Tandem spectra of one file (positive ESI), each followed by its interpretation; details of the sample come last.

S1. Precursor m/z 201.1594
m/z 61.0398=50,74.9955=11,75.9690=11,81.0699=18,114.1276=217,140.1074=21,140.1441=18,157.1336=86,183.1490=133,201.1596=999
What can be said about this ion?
C10H21N2O2+; most likely C10H20N2O2 as [M+H]+. No structure assigned. (p = 0.96). Elutes at 12.3 min.
Peaks: 201.1596 precursor; 183.1490 C10H19N2O+ (H2O lost); 157.1336 C8H17N2O+ (C2H4O lost); 140.1441 C9H18N+ (CH3NO2 lost); 140.1074 C8H14NO+ (C2H7NO lost); 114.1276 C7H16N+ (C3H5NO2 lost); 81.0699 C6H9+

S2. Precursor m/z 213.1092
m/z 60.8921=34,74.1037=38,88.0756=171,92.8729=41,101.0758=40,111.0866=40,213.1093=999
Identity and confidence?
Not annotated. Elutes at 12.4 min.

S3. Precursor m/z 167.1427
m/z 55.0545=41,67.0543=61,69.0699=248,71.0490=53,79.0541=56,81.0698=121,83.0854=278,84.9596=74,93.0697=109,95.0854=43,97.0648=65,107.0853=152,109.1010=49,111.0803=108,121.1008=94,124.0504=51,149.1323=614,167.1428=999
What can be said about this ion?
Ion formula C11H19O+; adduct and structure open. (p = 1.00). Elutes at 13.1 min.
Peaks: 167.1428 precursor; 149.1323 C11H17+ (H2O lost); 121.1008 C9H13+ (C2H6O lost); 111.0803 C7H11O+ (C4H8 lost); 109.1010 C8H13+ (C3H6O lost); 107.0853 C8H11+ (C3H8O lost); 97.0648 C6H9O+ (C5H10 lost); 95.0854 C7H11+ (C4H8O lost); 93.0697 C7H9+ (C4H10O lost); 83.0854 C6H11+ (C5H8O lost); 81.0698 C6H9+ (C5H10O lost); 79.0541 C6H7+ (C5H12O lost); 71.0490 C4H7O+ (C7H12 lost); 69.0699 C5H9+ (C6H10O lost); 67.0543 C5H7+; 55.0545 C4H7+

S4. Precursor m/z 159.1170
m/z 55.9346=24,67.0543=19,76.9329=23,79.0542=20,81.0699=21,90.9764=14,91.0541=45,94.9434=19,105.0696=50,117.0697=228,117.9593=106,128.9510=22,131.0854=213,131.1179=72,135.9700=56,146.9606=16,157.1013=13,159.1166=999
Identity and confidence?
Ion formula C12H15+; adduct and structure open. (p = 0.96). Elutes at 13.1 min.
Peaks: 159.1166 precursor; 131.0854 C10H11+ (C2H4 lost); 117.0697 C9H9+ (C3H6 lost); 105.0696 C8H9+ (C4H6 lost); 91.0541 C7H7+ (C5H8 lost); 81.0699 C6H9+ (C6H6 lost); 79.0542 C6H7+ (C6H8 lost); 67.0543 C5H7+ (C7H8 lost)

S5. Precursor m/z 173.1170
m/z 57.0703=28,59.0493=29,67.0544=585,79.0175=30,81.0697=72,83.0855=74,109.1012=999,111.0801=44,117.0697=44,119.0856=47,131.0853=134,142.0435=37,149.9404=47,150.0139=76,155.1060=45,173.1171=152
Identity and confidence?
Ion formula C9H17O3+; adduct and structure open. (p = 1.00). Elutes at 13.2 min.
Peaks: 173.1171 precursor; 155.1060 C9H15O2+ (H2O lost); 119.0856 C9H11+ (3 H2O lost); 111.0801 C7H11O+ (C2H6O2 lost); 109.1012 C8H13+ (CH2O2 + H2O lost); 83.0855 C6H11+ (C3H6O3 lost); 81.0697 C6H9+ (C3H8O3 lost); 67.0544 C5H7+

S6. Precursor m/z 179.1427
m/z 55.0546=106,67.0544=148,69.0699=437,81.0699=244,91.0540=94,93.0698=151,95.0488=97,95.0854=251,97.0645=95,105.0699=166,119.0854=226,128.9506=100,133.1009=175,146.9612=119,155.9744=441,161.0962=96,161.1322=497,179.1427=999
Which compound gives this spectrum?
Ion formula C12H19O+; adduct and structure open. (p = 1.00). Elutes at 13.2 min.
Peaks: 179.1427 precursor; 161.1322 C12H17+ (H2O lost); 133.1009 C10H13+ (C2H6O lost); 119.0854 C9H11+ (C3H8O lost); 105.0699 C8H9+ (C4H10O lost); 97.0645 C6H9O+ (C6H10 lost); 95.0854 C7H11+ (C5H8O lost); 95.0488 C6H7O+ (C6H12 lost); 93.0698 C7H9+ (C5H10O lost); 91.0540 C7H7+ (C5H12O lost); 81.0699 C6H9+ (C6H10O lost); 69.0699 C5H9+; 67.0544 C5H7+; 55.0546 C4H7+

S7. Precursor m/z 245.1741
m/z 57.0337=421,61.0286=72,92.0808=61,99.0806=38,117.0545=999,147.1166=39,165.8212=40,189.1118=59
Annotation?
C13H25O4+; most likely C13H24O4 as [M+H]+. No structure assigned. (p = 0.86). Elutes at 13.3 min.
Peaks: 189.1118 C9H17O4+ (C4H8 lost); 117.0545 C5H9O3+; 61.0286 C2H5O2+; 57.0337 C3H5O+

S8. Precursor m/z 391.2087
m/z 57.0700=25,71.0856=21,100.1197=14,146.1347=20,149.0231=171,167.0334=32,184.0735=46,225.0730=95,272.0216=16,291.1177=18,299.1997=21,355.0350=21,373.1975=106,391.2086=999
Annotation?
C20H32NaO6+; most likely C20H32O6 as [M+Na]+. No structure assigned. Likely class: Fatty Acyls. (p = 0.99). Elutes at 13.3 min.
Peaks: 391.2086 precursor; 373.1975 C20H30NaO5+ (H2O lost); 299.1997 C20H27O2+ (H5NaO4 lost); 225.0730 C9H14NaO5+; 184.0735 C9H12O4+•; 167.0334 C8H7O4+; 149.0231 C8H5O3+; 71.0856 C5H11+; 57.0700 C4H9+

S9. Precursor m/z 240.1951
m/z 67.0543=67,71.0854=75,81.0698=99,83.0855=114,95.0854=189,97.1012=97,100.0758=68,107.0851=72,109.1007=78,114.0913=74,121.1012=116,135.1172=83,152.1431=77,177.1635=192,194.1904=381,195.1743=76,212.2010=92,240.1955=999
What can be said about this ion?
Ion formula C14H26NO2+; adduct and structure open. (p = 1.00). Elutes at 13.5 min.
Structure candidates, most likely first: 14-amino-14-oxotetradecanoic acid, NC(=O)CCCCCCCCCCCCC(=O)O as [M+H-H2O]+ (in silico) (11%); azacyclopentadecane-2,15-dione, O=C1CCCCCCCCCCCCC(=O)N1 as [M+H]+ (9%); 13-cyanotridecanoic acid, N#CCCCCCCCCCCCCC(=O)O as [M+H]+ (5%); other (75%)
Peaks: 240.1955 precursor; 212.2010 C13H26NO+ (CO lost); 195.1743 C13H23O+ (CH3NO lost); 194.1904 C13H24N+ (CH2O2 lost); 177.1635 C13H21+ (CH5NO2 lost); 152.1431 C10H18N+ (C4H8O2 lost); 135.1172 C10H15+; 121.1012 C9H13+; 114.0913 C6H12NO+; 109.1007 C8H13+; 107.0851 C8H11+; 100.0758 C5H10NO+; 97.1012 C7H13+; 95.0854 C7H11+; 83.0855 C6H11+; 81.0698 C6H9+; 71.0854 C5H11+; 67.0543 C5H7+

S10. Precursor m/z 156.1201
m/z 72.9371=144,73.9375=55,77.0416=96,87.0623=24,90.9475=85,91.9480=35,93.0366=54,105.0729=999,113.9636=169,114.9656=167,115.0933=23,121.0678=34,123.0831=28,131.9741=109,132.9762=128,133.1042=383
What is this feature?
Unknown. Elutes at 13.5 min.

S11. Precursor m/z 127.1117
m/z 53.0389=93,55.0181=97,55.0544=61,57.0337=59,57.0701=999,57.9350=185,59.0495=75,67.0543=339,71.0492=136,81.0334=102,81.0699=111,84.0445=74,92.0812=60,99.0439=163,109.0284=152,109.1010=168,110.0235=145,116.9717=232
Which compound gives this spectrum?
Ion formula C8H15O+; adduct and structure open. (p = 1.00). Elutes at 13.5 min.
Structure candidates for C8H16O2 [M+H-H2O]+, most likely first: octanoate, CCCCCCCC(=O)O (37%); Valproic acid, CCCC(CCC)C(=O)O (25%); 2-Methylheptanoic acid, CCCCCC(C)C(=O)O (5%); 6-Methylheptanoic acid, CC(C)CCCCC(=O)O (3%); other (30%)
Peaks: 109.1010 C8H13+ (H2O lost); 81.0699 C6H9+ (C2H6O lost); 71.0492 C4H7O+ (C4H8 lost); 67.0543 C5H7+ (C3H8O lost); 59.0495 C3H7O+ (C5H8 lost); 57.0701 C4H9+ (C4H6O lost); 57.0337 C3H5O+ (C5H10 lost); 55.0544 C4H7+ (C4H8O lost); 55.0181 C3H3O+ (C5H12 lost); 53.0389 C4H5+ (C4H10O lost)

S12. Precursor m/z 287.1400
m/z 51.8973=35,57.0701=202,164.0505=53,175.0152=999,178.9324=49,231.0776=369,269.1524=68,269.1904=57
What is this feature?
C14H24O4P+; most likely C14H23O4P as [M+H]+. No structure assigned. (p = 0.97). Elutes at 13.6 min.
Structure candidates for C14H23O4P [M+H]+, most likely first: (2,4-ditert-butylphenyl) dihydrogen phosphate, CC(C)(C)c1ccc(OP(=O)(O)O)c(C(C)(C)C)c1 (30%); (3,5-ditert-butylphenyl) dihydrogen phosphate, CC(C)(C)c1cc(OP(=O)(O)O)cc(C(C)(C)C)c1 (20%); other (50%)
Peaks: 231.0776 C10H16O4P+ (C4H8 lost); 175.0152 C6H8O4P+; 57.0701 C4H9+

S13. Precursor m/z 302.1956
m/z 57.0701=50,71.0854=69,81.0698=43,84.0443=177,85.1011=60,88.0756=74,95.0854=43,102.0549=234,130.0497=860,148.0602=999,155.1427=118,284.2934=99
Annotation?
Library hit: Glu-C10:0; C15H27NO5; [M+H]+; CCCCCCCCCC(=O)NC(CCC(=O)O)C(=O)O. A positional isomer or stereoisomer could give the same spectrum. Elutes at 13.6 min.
Peaks: 155.1427 C10H19O+ from *C(=O)CCCCCCCCC; 148.0602 C5H10NO4+ from *NC(CCC(=O)O)C(=O)O; 130.0497 C5H8NO3+; 102.0549 C4H8NO2+; 95.0854 C7H11+; 85.1011 C6H13+ from *CCCCCC; 84.0443 C4H6NO+; 81.0698 C6H9+; 71.0854 C5H11+ from *CCCCC; 57.0701 C4H9+ from *CCCC

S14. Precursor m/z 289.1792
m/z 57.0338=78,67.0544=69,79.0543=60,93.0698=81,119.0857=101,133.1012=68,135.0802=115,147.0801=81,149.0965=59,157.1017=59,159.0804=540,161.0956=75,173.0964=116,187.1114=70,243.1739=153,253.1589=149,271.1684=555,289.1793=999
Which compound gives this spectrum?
Ion formula C18H25O3+; adduct and structure open. (p = 1.00). Elutes at 13.6 min.
Peaks: 289.1793 precursor; 271.1684 C18H23O2+ (H2O lost); 253.1589 C18H21O+ (2 H2O lost); 243.1739 C17H23O+ (CH2O2 lost); 187.1114 C13H15O+; 173.0964 C12H13O+; 161.0956 C11H13O+; 159.0804 C11H11O+; 157.1017 C12H13+; 149.0965 C10H13O+; 147.0801 C10H11O+; 135.0802 C9H11O+; 133.1012 C10H13+; 119.0857 C9H11+; 93.0698 C7H9+; 79.0543 C6H7+; 67.0544 C5H7+; 57.0338 C3H5O+

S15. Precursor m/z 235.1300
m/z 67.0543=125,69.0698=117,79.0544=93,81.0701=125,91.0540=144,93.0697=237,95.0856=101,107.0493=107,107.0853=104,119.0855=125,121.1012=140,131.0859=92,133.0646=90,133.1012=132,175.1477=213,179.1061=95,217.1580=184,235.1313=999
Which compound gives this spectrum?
Ion formula C12H20NaO3+; adduct and structure open. Another ion of the same compound would help confirm this. (p = 0.96). Elutes at 13.6 min.
Peaks: 235.1313 precursor; 179.1061 C11H15O2+ (CH5NaO lost); 133.1012 C10H13+; 133.0646 C9H9O+; 131.0859 C10H11+; 121.1012 C9H13+; 119.0855 C9H11+; 107.0853 C8H11+; 107.0493 C7H7O+; 95.0856 C7H11+; 93.0697 C7H9+; 91.0540 C7H7+; 81.0701 C6H9+; 79.0544 C6H7+; 69.0698 C5H9+; 67.0543 C5H7+

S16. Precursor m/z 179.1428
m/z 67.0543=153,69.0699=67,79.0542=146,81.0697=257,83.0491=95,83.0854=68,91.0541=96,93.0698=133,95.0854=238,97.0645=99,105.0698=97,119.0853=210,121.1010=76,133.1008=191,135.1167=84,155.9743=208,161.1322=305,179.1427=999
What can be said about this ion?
Ion formula C12H19O+; adduct and structure open. (p = 1.00). Elutes at 13.8 min.
Peaks: 179.1427 precursor; 161.1322 C12H17+ (H2O lost); 135.1167 C10H15+ (C2H4O lost); 133.1008 C10H13+ (C2H6O lost); 121.1010 C9H13+ (C3H6O lost); 119.0853 C9H11+ (C3H8O lost); 105.0698 C8H9+ (C4H10O lost); 97.0645 C6H9O+ (C6H10 lost); 95.0854 C7H11+ (C5H8O lost); 93.0698 C7H9+ (C5H10O lost); 91.0541 C7H7+ (C5H12O lost); 83.0854 C6H11+ (C6H8O lost); 83.0491 C5H7O+ (C7H12 lost); 81.0697 C6H9+ (C6H10O lost); 79.0542 C6H7+; 69.0699 C5H9+; 67.0543 C5H7+

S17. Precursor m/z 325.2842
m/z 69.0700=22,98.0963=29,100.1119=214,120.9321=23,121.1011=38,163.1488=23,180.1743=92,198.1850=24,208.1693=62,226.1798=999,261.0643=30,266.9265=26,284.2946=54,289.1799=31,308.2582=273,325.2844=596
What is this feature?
Ion formula C19H37N2O2+; adduct and structure open. (p = 0.98). Elutes at 13.8 min.
Peaks: 325.2844 precursor; 308.2582 C19H34NO2+ (NH3 lost); 226.1798 C13H24NO2+ (C6H13N lost); 208.1693 C13H22NO+; 180.1743 C12H22N+; 100.1119 C6H14N+

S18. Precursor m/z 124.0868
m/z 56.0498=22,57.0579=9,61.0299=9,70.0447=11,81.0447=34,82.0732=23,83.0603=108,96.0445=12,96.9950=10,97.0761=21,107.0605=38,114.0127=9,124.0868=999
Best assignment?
Ion formula C6H10N3+; adduct and structure open. (p = 0.99). Elutes at 13.9 min.
Peaks: 124.0868 precursor; 107.0605 C6H7N2+ (NH3 lost); 97.0761 C5H9N2+ (HCN lost); 83.0603 C4H7N2+ (C2H3N lost); 81.0447 C4H5N2+ (C2H5N lost); 56.0498 C3H6N+ (C3H4N2 lost)

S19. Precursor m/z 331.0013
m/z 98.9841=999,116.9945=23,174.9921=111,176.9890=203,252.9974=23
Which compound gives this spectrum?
Unknown. Elutes at 13.9 min.

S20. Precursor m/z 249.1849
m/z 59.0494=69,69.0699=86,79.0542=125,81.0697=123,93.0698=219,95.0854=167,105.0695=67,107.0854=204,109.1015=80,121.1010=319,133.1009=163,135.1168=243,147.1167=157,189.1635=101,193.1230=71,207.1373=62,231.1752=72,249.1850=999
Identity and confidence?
Ion formula C16H25O2+; adduct and structure open. (p = 1.00). Elutes at 14.0 min.
Peaks: 249.1850 precursor; 207.1373 C13H19O2+ (C3H6 lost); 193.1230 C12H17O2+ (C4H8 lost); 189.1635 C14H21+ (C2H4O2 lost); 147.1167 C11H15+; 135.1168 C10H15+; 133.1009 C10H13+; 121.1010 C9H13+; 109.1015 C8H13+; 107.0854 C8H11+; 105.0695 C8H9+; 95.0854 C7H11+; 93.0698 C7H9+; 81.0697 C6H9+; 79.0542 C6H7+; 69.0699 C5H9+; 59.0494 C3H7O+

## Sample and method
Species: Homo sapiens
Preparation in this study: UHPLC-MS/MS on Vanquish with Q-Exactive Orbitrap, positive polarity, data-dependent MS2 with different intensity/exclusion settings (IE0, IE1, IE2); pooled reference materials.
Material: breast milk
Method: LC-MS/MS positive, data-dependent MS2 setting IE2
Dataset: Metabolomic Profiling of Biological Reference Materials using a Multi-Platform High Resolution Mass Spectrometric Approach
